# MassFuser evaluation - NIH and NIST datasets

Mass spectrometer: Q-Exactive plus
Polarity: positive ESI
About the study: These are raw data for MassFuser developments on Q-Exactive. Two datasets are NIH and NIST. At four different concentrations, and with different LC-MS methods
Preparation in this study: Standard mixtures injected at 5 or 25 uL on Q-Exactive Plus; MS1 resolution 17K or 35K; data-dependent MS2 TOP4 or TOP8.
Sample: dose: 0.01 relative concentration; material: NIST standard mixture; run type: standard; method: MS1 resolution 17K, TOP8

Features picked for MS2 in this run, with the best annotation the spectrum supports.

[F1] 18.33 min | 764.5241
101.0711 100
623.5054 54 C41H67O4+
59.0609 32
57.0704 32 C4H9+
81.0701 31 C6H9+
95.0855 26 C7H11+
91.0542 17 C7H7+
67.0546 15 C5H7+
79.0543 13 C6H7+
313.2732 12 C19H37O3+
109.1016 12 C8H13+
85.1013 11 C6H13+
71.0859 11 C5H11+
93.0697 11 C7H9+
131.0858 10 C10H11+
105.0701 10 C8H9+
560.0014 9
83.0857 9 C6H11+
69.0701 8 C5H9+
133.1011 8 C10H13+
160.0952 7
476.2841 7
430.9368 7
246.3122 7
227.1412 7
351.0158 7
73.9759 6
Level 3: PE 38:6 | C43H74NO8P | [M+H]+.

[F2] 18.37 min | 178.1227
178.1227 100 C11H16NO+ precursor
119.0492 49 C8H7O+ loss of C3H9N
58.0656 20 C3H8N+
91.0543 10 C7H7+ loss of C4H9NO
59.0735 2
155.9333 2
128.9507 2
155.9745 2
120.0525 2
The ion is C11H16NO+. Likely class: Benzene and substituted derivatives. Estimated probability 1.00.
Chance of each structure for C11H16NO [M]+: (3-formylphenyl)methyl-trimethylazanium, C[N+](C)(C)Cc1cccc(C=O)c1 0.34; (2-formylphenyl)methyl-trimethylazanium, C[N+](C)(C)Cc1ccccc1C=O 0.27; trimethyl(phenacyl)azanium, C[N+](C)(C)CC(=O)c1ccccc1 0.16; (4-formylphenyl)methyl-trimethylazanium, C[N+](C)(C)Cc1ccc(C=O)cc1 0.04; something else 0.19

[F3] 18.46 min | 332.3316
332.3312 100 C23H42N+ precursor
91.0543 41 C7H7+
240.2698 24 C16H34N+ loss of C7H8
58.0656 18 C3H8N+
184.8885 6
128.9531 4
116.0644 4
222.8997 3
80.9481 3
90.9764 3
148.8290 3
95.1092 2
Benzyl-dimethyl-tetradecylammonium, CCCCCCCCCCCCCC[N+](C)(C)Cc1ccccc1 or a close isomer (C23H42N, [M]+). Likely class: Benzene and substituted derivatives. Estimated probability 0.93.
Chance of each structure for C23H42N [M]+: Benzyl-dimethyl-tetradecylammonium, CCCCCCCCCCCCCC[N+](C)(C)Cc1ccccc1 0.93; something else 0.07
